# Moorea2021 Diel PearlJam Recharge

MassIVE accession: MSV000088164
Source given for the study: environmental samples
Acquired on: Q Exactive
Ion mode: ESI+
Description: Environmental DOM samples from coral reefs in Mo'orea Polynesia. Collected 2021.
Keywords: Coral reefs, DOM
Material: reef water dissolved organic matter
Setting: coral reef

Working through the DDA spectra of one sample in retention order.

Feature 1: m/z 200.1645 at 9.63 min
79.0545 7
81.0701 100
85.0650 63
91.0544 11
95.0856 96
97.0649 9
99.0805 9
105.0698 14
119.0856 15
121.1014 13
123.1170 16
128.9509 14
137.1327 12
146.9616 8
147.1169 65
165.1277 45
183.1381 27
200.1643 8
Composition C11H22NO2+; not identified further.
Peaks: 79.0545 C6H7+ loss of C5H15NO2 | 81.0701 C6H9+ loss of C5H13NO2 | 85.0650 C5H9O+ loss of C6H13NO | 91.0544 C7H7+ loss of C4H15NO2 | 95.0856 C7H11+ loss of C4H11NO2 | 97.0649 C6H9O+ loss of C5H13NO | 99.0805 C6H11O+ loss of C5H11NO | 105.0698 C8H9+ loss of C3H13NO2 | 119.0856 C9H11+ loss of C2H11NO2 | 121.1014 C9H13+ loss of C2H9NO2 | 123.1170 C9H15+ loss of C2H7NO2 | 137.1327 C10H17+ loss of CH5NO2 | 147.1169 C11H15+ loss of 2 H2O + NH3 | 165.1277 C11H17O+ loss of H2O + NH3 | 183.1381 C11H19O2+ loss of NH3 | 200.1643 C11H22NO2+ precursor

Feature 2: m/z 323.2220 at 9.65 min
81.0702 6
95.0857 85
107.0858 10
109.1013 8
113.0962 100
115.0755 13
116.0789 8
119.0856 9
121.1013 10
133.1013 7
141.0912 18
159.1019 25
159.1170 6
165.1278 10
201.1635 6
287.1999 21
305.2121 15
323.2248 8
Composition C19H31O4+; not identified further.
Peaks: 81.0702 C6H9+ | 95.0857 C7H11+ | 107.0858 C8H11+ | 109.1013 C8H13+ | 113.0962 C7H13O+ | 115.0755 C6H11O2+ | 119.0856 C9H11+ | 121.1013 C9H13+ | 133.1013 C10H13+ loss of C9H18O4 | 141.0912 C8H13O2+ loss of C11H18O2 | 159.1019 C8H15O3+ loss of C11H16O | 159.1170 C12H15+ loss of C7H16O4 | 165.1278 C11H17O+ loss of C8H14O3 | 201.1635 C15H21+ loss of C4H10O4 | 287.1999 C19H27O2+ loss of 2 H2O | 305.2121 C19H29O3+ loss of H2O | 323.2248 C19H31O4+ precursor

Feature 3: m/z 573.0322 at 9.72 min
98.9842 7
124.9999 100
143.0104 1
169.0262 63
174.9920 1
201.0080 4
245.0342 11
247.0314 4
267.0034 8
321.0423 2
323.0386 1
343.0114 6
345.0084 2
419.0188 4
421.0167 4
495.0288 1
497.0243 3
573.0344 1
Unassigned.

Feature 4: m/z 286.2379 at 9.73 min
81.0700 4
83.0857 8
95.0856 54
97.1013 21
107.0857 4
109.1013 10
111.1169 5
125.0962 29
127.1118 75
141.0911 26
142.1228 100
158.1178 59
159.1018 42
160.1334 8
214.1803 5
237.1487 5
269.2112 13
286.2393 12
Composition C16H32NO3+; not identified further.
Peaks: 81.0700 C6H9+ | 83.0857 C6H11+ | 95.0856 C7H11+ loss of C9H21NO3 | 97.1013 C7H13+ loss of C9H19NO3 | 107.0857 C8H11+ loss of C8H21NO3 | 109.1013 C8H13+ loss of C8H19NO3 | 111.1169 C8H15+ loss of C8H17NO3 | 125.0962 C8H13O+ loss of C8H19NO2 | 127.1118 C8H15O+ loss of C8H17NO2 | 141.0911 C8H13O2+ loss of C8H19NO | 158.1178 C8H16NO2+ loss of C8H16O | 159.1018 C8H15O3+ loss of C8H17N | 160.1334 C8H18NO2+ loss of C8H14O | 214.1803 C12H24NO2+ loss of C4H8O | 269.2112 C16H29O3+ loss of NH3 | 286.2393 C16H32NO3+ precursor

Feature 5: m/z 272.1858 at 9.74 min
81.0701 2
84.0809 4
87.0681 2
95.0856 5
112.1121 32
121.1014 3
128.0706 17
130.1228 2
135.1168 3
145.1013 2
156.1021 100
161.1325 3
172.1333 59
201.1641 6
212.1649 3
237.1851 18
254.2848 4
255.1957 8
C14H26NO4+; most likely C14H25NO4 as [M+H]+. No structure assigned. Class: Piperidines.
Peaks: 95.0856 C7H11+ loss of C7H15NO4 | 112.1121 C7H14N+ loss of C7H12O4 | 128.0706 C6H10NO2+ loss of C8H16O2 | 156.1021 C8H14NO2+ loss of C6H12O2 | 172.1333 C9H18NO2+ loss of C5H8O2
Structure candidates for C14H25NO4 [M+H]+, most likely first: CC(=O)OCCC1CCCCN1C(=O)OC(C)(C)C 0.28 | butan-2-yl 2-(2-acetyloxyethyl)piperidine-1-carboxylate, CCC(C)OC(=O)N1CCCCC1CCOC(C)=O (in silico) 0.03 | not listed 0.69

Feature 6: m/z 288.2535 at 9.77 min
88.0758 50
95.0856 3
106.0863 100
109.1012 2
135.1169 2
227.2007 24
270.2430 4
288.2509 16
[M+H]+ of C16H33NO3: Lauryl diethanolamide, CCCCCCCCCCCC(=O)N(CCO)CCO, or an isomer much like it. Class: Fatty Acyls.
Peaks: 88.0758 C4H10NO+ | 106.0863 C4H12NO2+ loss of C12H22O | 227.2007 C14H27O2+ loss of C2H7NO | 288.2509 C16H34NO3+ precursor

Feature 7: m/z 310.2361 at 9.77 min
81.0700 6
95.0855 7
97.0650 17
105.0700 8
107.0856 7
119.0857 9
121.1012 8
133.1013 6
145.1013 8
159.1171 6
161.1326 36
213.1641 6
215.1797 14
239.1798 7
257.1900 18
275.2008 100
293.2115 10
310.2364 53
C18H32NO3+; most likely C18H28O3 as [M+NH4]+. No structure assigned.
Peaks: 81.0700 C6H9+ | 95.0855 C7H11+ | 97.0650 C6H9O+ | 105.0700 C8H9+ | 107.0856 C8H11+ | 119.0857 C9H11+ loss of C9H21NO3 | 121.1012 C9H13+ loss of C9H19NO3 | 133.1013 C10H13+ loss of C8H19NO3 | 145.1013 C11H13+ loss of C7H19NO3 | 159.1171 C12H15+ loss of C6H17NO3 | 161.1326 C12H17+ loss of C6H15NO3 | 213.1641 C16H21+ loss of C2H11NO3 | 215.1797 C16H23+ loss of C2H9NO3 | 239.1798 C18H23+ loss of H9NO3 | 257.1900 C18H25O+ loss of 2 H2O + NH3 | 275.2008 C18H27O2+ loss of H2O + NH3 | 293.2115 C18H29O3+ loss of NH3 | 310.2364 C18H32NO3+ precursor

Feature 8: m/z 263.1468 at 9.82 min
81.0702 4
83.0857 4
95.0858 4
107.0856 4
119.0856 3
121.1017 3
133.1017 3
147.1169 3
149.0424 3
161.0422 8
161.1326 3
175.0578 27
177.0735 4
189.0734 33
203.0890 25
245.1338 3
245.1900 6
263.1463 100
C16H23OS+; most likely C16H22OS as [M+H]+. No structure assigned.
Peaks: 81.0702 C6H9+ loss of C10H14OS | 83.0857 C6H11+ loss of C10H12OS | 95.0858 C7H11+ loss of C9H12OS | 107.0856 C8H11+ loss of C8H12OS | 119.0856 C9H11+ loss of C7H12OS | 121.1017 C9H13+ loss of C7H10OS | 133.1017 C10H13+ loss of C6H10OS | 147.1169 C11H15+ loss of C5H8OS | 149.0424 C9H9S+ loss of C7H14O | 161.0422 C10H9S+ loss of C6H14O | 161.1326 C12H17+ loss of C4H6OS | 175.0578 C11H11S+ loss of C5H12O | 177.0735 C11H13S+ loss of C5H10O | 189.0734 C12H13S+ loss of C4H10O | 203.0890 C13H15S+ loss of C3H8O | 263.1463 C16H23OS+ precursor
Structure candidates for C16H22OS [M+H]+, most likely first: CC1(C)CCCC2(C)c3ccccc3S(=O)CC12 (in silico) 0.11 | not listed 0.89

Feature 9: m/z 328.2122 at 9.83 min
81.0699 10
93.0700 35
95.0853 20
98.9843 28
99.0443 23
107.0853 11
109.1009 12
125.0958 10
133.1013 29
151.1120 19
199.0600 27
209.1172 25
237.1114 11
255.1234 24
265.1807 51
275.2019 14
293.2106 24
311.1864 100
C17H30NO5+; most likely C17H26O5 as [M+NH4]+. No structure assigned.
Peaks: 81.0699 C6H9+ | 93.0700 C7H9+ | 95.0853 C7H11+ | 99.0443 C5H7O2+ | 107.0853 C8H11+ | 109.1009 C8H13+ | 125.0958 C8H13O+ | 133.1013 C10H13+ loss of C7H17NO5 | 151.1120 C10H15O+ loss of C7H15NO4 | 199.0600 C9H11O5+ loss of C8H19N | 209.1172 C12H17O3+ loss of C5H13NO2 | 255.1234 C13H19O5+ loss of C4H11N | 265.1807 C16H25O3+ loss of CH5NO2 | 311.1864 C17H27O5+ loss of NH3

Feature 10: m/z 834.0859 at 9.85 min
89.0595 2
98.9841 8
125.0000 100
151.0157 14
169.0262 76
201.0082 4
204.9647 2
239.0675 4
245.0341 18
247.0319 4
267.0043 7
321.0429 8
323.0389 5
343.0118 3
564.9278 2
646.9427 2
Unassigned.

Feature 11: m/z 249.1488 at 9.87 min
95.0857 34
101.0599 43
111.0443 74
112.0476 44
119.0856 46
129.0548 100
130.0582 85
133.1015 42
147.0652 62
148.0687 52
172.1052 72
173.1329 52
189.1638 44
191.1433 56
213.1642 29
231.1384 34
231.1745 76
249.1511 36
Composition C15H21O3+; not identified further.
Peaks: 95.0857 C7H11+ loss of C8H10O3 | 101.0599 C5H9O2+ loss of C10H12O | 111.0443 C6H7O2+ loss of C9H14O | 119.0856 C9H11+ loss of C6H10O3 | 129.0548 C6H9O3+ loss of C9H12 | 133.1015 C10H13+ loss of C5H8O3 | 173.1329 C13H17+ loss of C2H4O3 | 191.1433 C13H19O+ loss of C2H2O2 | 231.1384 C15H19O2+ loss of H2O | 249.1511 C15H21O3+ precursor

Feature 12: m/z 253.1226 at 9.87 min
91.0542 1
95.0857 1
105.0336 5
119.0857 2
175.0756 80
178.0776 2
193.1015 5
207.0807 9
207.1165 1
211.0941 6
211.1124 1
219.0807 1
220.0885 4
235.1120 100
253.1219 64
C17H17O2+; most likely C17H16O2 as [M+H]+. No structure assigned.
Peaks: 105.0336 C7H5O+ loss of C10H12O | 175.0756 C11H11O2+ loss of C6H6 | 193.1015 C15H13+ loss of C2H4O2 | 207.0807 C15H11O+ loss of C2H6O | 235.1120 C17H15O+ loss of H2O | 253.1219 C17H17O2+ precursor

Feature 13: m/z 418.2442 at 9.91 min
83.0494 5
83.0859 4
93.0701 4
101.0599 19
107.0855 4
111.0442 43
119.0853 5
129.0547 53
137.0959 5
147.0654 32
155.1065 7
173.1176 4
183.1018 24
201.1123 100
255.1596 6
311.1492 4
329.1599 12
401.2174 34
Composition C20H36NO8+; not identified further.
Peaks: 83.0494 C5H7O+ | 83.0859 C6H11+ | 93.0701 C7H9+ | 101.0599 C5H9O2+ | 111.0442 C6H7O2+ | 119.0853 C9H11+ | 129.0547 C6H9O3+ | 137.0959 C9H13O+ | 147.0654 C6H11O4+ | 155.1065 C9H15O2+ | 183.1018 C10H15O3+ | 201.1123 C10H17O4+ | 255.1596 C14H23O4+ loss of C6H13NO4 | 329.1599 C16H25O7+ loss of C4H11NO | 401.2174 C20H33O8+ loss of NH3

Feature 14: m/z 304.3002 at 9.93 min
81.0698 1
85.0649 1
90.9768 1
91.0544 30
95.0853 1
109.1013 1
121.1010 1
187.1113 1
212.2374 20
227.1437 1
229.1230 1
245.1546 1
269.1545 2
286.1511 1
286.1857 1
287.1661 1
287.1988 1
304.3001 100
[M]+ of C21H38N: Benzododecinium, CCCCCCCCCCCC[N+](C)(C)Cc1ccccc1, or an isomer much like it. Class: Benzene and substituted derivatives.
Peaks: 91.0544 C7H7+ | 212.2374 C14H30N+ loss of C7H8 | 304.3001 C21H38N+ precursor
Structure candidates for C21H38N [M]+, most likely first: Benzododecinium, CCCCCCCCCCCC[N+](C)(C)Cc1ccccc1 0.94 | not listed 0.06

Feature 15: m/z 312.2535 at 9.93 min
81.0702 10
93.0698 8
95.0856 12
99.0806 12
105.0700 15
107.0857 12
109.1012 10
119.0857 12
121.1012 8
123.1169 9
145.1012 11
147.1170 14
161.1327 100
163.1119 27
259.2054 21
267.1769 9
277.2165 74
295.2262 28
Composition C18H34NO3+; not identified further.
Peaks: 81.0702 C6H9+ | 93.0698 C7H9+ | 95.0856 C7H11+ | 99.0806 C6H11O+ | 105.0700 C8H9+ | 107.0857 C8H11+ | 109.1012 C8H13+ | 119.0857 C9H11+ loss of C9H23NO3 | 121.1012 C9H13+ loss of C9H21NO3 | 123.1169 C9H15+ loss of C9H19NO3 | 145.1012 C11H13+ loss of C7H21NO3 | 147.1170 C11H15+ loss of C7H19NO3 | 161.1327 C12H17+ loss of C6H17NO3 | 163.1119 C11H15O+ loss of C7H19NO2 | 259.2054 C18H27O+ loss of 2 H2O + NH3 | 277.2165 C18H29O2+ loss of H2O + NH3 | 295.2262 C18H31O3+ loss of NH3

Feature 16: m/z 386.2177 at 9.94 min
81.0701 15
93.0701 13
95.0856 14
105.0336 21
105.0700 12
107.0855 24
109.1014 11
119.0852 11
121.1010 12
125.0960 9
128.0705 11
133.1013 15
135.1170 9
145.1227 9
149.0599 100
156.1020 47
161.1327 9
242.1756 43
Composition C19H32NO7+; not identified further. Class: Benzene and substituted derivatives.
Peaks: 81.0701 C6H9+ | 93.0701 C7H9+ | 95.0856 C7H11+ | 105.0336 C7H5O+ | 105.0700 C8H9+ | 107.0855 C8H11+ | 109.1014 C8H13+ | 119.0852 C9H11+ | 121.1010 C9H13+ | 125.0960 C8H13O+ | 133.1013 C10H13+ | 135.1170 C10H15+ | 145.1227 C8H17O2+ | 149.0599 C9H9O2+ | 156.1020 C8H14NO2+ | 161.1327 C12H17+ | 242.1756 C13H24NO3+ loss of C6H8O4

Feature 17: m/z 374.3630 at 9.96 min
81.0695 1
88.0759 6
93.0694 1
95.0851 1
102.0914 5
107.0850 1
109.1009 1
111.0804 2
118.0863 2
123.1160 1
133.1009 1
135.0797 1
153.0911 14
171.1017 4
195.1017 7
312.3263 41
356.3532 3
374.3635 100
C22H48NO3+; most likely C22H47NO3 as [M+H]+. No structure assigned.
Peaks: 88.0759 C4H10NO+ | 102.0914 C5H12NO+ | 111.0804 C7H11O+ | 312.3263 C20H42NO+ loss of C2H6O2 | 356.3532 C22H46NO2+ loss of H2O | 374.3635 C22H48NO3+ precursor
Structure candidates for C22H47NO3 [M+H]+, most likely first: 2-[hexadecyl-[2-(2-hydroxyethoxy)ethyl]amino]ethanol, CCCCCCCCCCCCCCCCN(CCO)CCOCCO 0.41 | not listed 0.59

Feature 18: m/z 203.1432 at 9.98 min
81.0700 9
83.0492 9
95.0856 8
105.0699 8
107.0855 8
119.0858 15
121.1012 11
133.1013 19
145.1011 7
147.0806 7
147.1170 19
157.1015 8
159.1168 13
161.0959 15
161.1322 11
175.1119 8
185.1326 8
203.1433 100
Level 3: related to the [M+H-2H2O]+ ion of Dihydrojasmonic Acid, CCCCCC1C(=O)CCC1CC(=O)O, with +C2H2 (+26.0157 Da). That gives C14H19O+. Likely change: C2H2 more (two carbons and a double bond). Treat the relationship as a lead only.
Peaks: 81.0700 C6H9+ loss of C8H10O | 83.0492 C5H7O+ loss of C9H12 | 95.0856 C7H11+ loss of C7H8O | 105.0699 C8H9+ loss of C6H10O | 107.0855 C8H11+ loss of C6H8O | 119.0858 C9H11+ loss of C5H8O | 121.1012 C9H13+ loss of C5H6O | 133.1013 C10H13+ loss of C4H6O | 145.1011 C11H13+ loss of C3H6O | 147.0806 C10H11O+ loss of C4H8 | 147.1170 C11H15+ loss of C3H4O | 157.1015 C12H13+ loss of C2H6O | 159.1168 C12H15+ loss of C2H4O | 161.0959 C11H13O+ loss of C3H6 | 161.1322 C12H17+ loss of C2H2O | 175.1119 C12H15O+ loss of C2H4 | 185.1326 C14H17+ loss of H2O | 203.1433 C14H19O+ precursor

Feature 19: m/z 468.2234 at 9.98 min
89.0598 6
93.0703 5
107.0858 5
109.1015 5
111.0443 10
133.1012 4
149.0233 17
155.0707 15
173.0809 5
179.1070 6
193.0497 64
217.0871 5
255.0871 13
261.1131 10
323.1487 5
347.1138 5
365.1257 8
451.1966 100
C23H34NO9+; most likely C23H30O9 as [M+NH4]+. No structure assigned. Class: Carboxylic acids and derivatives.
Peaks: 89.0598 C4H9O2+ | 93.0703 C7H9+ | 107.0858 C8H11+ | 109.1015 C8H13+ | 111.0443 C6H7O2+ | 133.1012 C10H13+ | 149.0233 C8H5O3+ | 155.0707 C8H11O3+ | 173.0809 C8H13O4+ | 179.1070 C11H15O2+ | 193.0497 C10H9O4+ | 217.0871 C13H13O3+ | 255.0871 C12H15O6+ | 261.1131 C15H17O4+ | 323.1487 C17H23O6+ loss of C6H11NO3 | 451.1966 C23H31O9+ loss of NH3

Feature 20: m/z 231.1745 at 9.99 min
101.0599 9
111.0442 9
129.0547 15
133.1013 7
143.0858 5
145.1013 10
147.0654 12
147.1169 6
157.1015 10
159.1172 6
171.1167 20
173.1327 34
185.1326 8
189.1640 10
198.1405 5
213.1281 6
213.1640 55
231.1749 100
Composition C16H23O+; not identified further.
Peaks: 133.1013 C10H13+ loss of C6H10O | 143.0858 C11H11+ loss of C5H12O | 145.1013 C11H13+ loss of C5H10O | 147.1169 C11H15+ loss of C5H8O | 157.1015 C12H13+ loss of C4H10O | 159.1172 C12H15+ loss of C4H8O | 171.1167 C13H15+ loss of C3H8O | 173.1327 C13H17+ loss of C3H6O | 185.1326 C14H17+ loss of C2H6O | 189.1640 C14H21+ loss of C2H2O | 213.1640 C16H21+ loss of H2O | 231.1749 C16H23O+ precursor

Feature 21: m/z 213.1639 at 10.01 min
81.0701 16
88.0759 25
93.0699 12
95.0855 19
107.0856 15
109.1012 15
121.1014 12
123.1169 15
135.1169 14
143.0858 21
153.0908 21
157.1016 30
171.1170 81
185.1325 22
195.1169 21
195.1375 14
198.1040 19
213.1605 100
Composition C16H21+; not identified further.
Peaks: 81.0701 C6H9+ loss of C10H12 | 93.0699 C7H9+ loss of C9H12 | 95.0855 C7H11+ loss of C9H10 | 107.0856 C8H11+ loss of C8H10 | 109.1012 C8H13+ loss of C8H8 | 121.1014 C9H13+ loss of C7H8 | 123.1169 C9H15+ loss of C7H6 | 135.1169 C10H15+ loss of C6H6 | 143.0858 C11H11+ loss of C5H10 | 157.1016 C12H13+ loss of C4H8 | 171.1170 C13H15+ loss of C3H6 | 185.1325 C14H17+ loss of C2H4

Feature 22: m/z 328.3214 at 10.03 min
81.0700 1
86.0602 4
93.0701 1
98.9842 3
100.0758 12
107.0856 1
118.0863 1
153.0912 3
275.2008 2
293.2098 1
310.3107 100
C20H42NO2+; most likely C20H41NO2 as [M+H]+. No structure assigned.
Peaks: 86.0602 C4H8NO+ | 100.0758 C5H10NO+ | 310.3107 C20H40NO+ loss of H2O

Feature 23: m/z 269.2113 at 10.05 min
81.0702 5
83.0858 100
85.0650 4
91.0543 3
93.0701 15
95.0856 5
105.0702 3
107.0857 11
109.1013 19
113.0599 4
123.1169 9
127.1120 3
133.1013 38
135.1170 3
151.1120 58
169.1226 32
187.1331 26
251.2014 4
Composition C16H29O3+; not identified further.
Peaks: 81.0702 C6H9+ loss of C10H20O3 | 83.0858 C6H11+ loss of C10H18O3 | 85.0650 C5H9O+ loss of C11H20O2 | 93.0701 C7H9+ loss of C9H20O3 | 95.0856 C7H11+ loss of C9H18O3 | 107.0857 C8H11+ loss of C8H18O3 | 109.1013 C8H13+ loss of C8H16O3 | 123.1169 C9H15+ loss of C7H14O3 | 133.1013 C10H13+ loss of C6H16O3 | 151.1120 C10H15O+ loss of C6H14O2 | 169.1226 C10H17O2+ loss of C6H12O | 187.1331 C10H19O3+ loss of C6H10

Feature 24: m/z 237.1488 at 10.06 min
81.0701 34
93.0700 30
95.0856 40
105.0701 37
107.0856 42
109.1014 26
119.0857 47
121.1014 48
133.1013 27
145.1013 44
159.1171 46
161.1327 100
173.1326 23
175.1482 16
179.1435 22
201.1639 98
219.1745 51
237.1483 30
Composition C14H21O3+; not identified further.
Peaks: 81.0701 C6H9+ loss of C8H12O3 | 93.0700 C7H9+ loss of C7H12O3 | 95.0856 C7H11+ loss of C7H10O3 | 105.0701 C8H9+ loss of C6H12O3 | 107.0856 C8H11+ loss of C6H10O3 | 109.1014 C8H13+ loss of C6H8O3 | 119.0857 C9H11+ loss of C5H10O3 | 121.1014 C9H13+ loss of C5H8O3 | 133.1013 C10H13+ loss of C4H8O3 | 145.1013 C11H13+ loss of C3H8O3 | 159.1171 C12H15+ loss of C2H6O3 | 161.1327 C12H17+ loss of C2H4O3 | 173.1326 C13H17+ loss of CH2O2 + H2O | 175.1482 C13H19+ loss of CH2O3 | 179.1435 C12H19O+ loss of C2H2O2 | 237.1483 C14H21O3+ precursor

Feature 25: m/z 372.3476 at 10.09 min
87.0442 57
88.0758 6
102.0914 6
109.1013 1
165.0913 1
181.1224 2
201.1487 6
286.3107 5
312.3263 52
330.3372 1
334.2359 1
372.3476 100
Composition C22H46NO3+; not identified further.
Peaks: 87.0442 C4H7O2+ | 88.0758 C4H10NO+ | 102.0914 C5H12NO+ | 201.1487 C11H21O3+ loss of C11H25N | 286.3107 C18H40NO+ loss of C4H6O2 | 312.3263 C20H42NO+ loss of C2H4O2 | 372.3476 C22H46NO3+ precursor

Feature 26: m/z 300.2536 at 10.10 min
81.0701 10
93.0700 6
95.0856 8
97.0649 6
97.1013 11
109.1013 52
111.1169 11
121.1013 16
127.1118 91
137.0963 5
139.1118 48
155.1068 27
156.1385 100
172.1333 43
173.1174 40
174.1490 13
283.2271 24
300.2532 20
Composition C17H34NO3+; not identified further.
Peaks: 81.0701 C6H9+ | 93.0700 C7H9+ | 95.0856 C7H11+ | 97.0649 C6H9O+ | 97.1013 C7H13+ | 109.1013 C8H13+ loss of C9H21NO3 | 111.1169 C8H15+ loss of C9H19NO3 | 121.1013 C9H13+ loss of C8H21NO3 | 127.1118 C8H15O+ loss of C9H19NO2 | 137.0963 C9H13O+ loss of C8H21NO2 | 139.1118 C9H15O+ loss of C8H19NO2 | 155.1068 C9H15O2+ loss of C8H19NO | 156.1385 C9H18NO+ loss of C8H16O2 | 172.1333 C9H18NO2+ loss of C8H16O | 173.1174 C9H17O3+ loss of C8H17N | 174.1490 C9H20NO2+ loss of C8H14O | 283.2271 C17H31O3+ loss of NH3 | 300.2532 C17H34NO3+ precursor

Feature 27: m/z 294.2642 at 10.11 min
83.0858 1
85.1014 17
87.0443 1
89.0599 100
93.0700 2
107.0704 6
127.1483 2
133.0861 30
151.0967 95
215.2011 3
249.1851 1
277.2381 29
C15H36NO4+; most likely C15H32O4 as [M+NH4]+. No structure assigned. Class: Organooxygen compounds.
Peaks: 85.1014 C6H13+ | 107.0704 C4H11O3+ loss of C11H25NO | 151.0967 C6H15O4+ loss of C9H21N | 277.2381 C15H33O4+ loss of NH3
Structure candidates for C15H32O4 [M+NH4]+, most likely first: 2-[2-(2-nonoxyethoxy)ethoxy]ethanol, CCCCCCCCCOCCOCCOCCO 0.45 | 2-[2-[2-(7-methyloctoxy)ethoxy]ethoxy]ethanol, CC(C)CCCCCCOCCOCCOCCO 0.04 | not listed 0.51

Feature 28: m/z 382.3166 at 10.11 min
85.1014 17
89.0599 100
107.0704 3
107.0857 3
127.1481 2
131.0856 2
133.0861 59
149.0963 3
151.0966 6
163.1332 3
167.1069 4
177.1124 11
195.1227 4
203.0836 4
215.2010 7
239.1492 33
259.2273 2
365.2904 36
C19H44NO6+; most likely C19H40O6 as [M+NH4]+. No structure assigned. Class: Organooxygen compounds.
Peaks: 85.1014 C6H13+ | 89.0599 C4H9O2+ | 133.0861 C6H13O3+ | 151.0966 C6H15O4+ | 177.1124 C8H17O4+ | 195.1227 C8H19O5+ loss of C11H25NO | 239.1492 C10H23O6+ loss of C9H21N | 365.2904 C19H41O6+ loss of NH3
Structure candidates for C19H40O6 [M+NH4]+, most likely first: 3,6,9,12,15-Pentaoxatetracosan-1-ol, CCCCCCCCCOCCOCCOCCOCCOCCO 0.30 | CC(C)CCCCCCOCCOCCOCCOCCOCCO 0.05 | CCCCCC(C)CCOCCOCCOCCOCCOCCO 0.03 | not listed 0.62

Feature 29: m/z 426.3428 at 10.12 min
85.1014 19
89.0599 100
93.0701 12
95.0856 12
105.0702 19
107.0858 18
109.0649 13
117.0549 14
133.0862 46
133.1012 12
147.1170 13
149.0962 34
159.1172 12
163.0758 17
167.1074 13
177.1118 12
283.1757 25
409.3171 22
C21H48NO7+; most likely C21H44O7 as [M+NH4]+. No structure assigned. Class: Organooxygen compounds.
Peaks: 85.1014 C6H13+ | 89.0599 C4H9O2+ | 93.0701 C7H9+ | 95.0856 C7H11+ | 105.0702 C8H9+ | 107.0858 C8H11+ | 109.0649 C7H9O+ | 117.0549 C5H9O3+ | 133.0862 C6H13O3+ | 133.1012 C10H13+ | 147.1170 C11H15+ | 149.0962 C10H13O+ | 159.1172 C12H15+ | 163.0758 C10H11O2+ | 167.1074 C10H15O2+ | 177.1118 C8H17O4+ | 283.1757 C12H27O7+ loss of C9H21N | 409.3171 C21H45O7+ loss of NH3
Structure candidates for C21H44O7 [M+NH4]+, most likely first: CCCCCCCCCOCCOCCOCCOCCOCCOCCO 0.18 | not listed 0.82
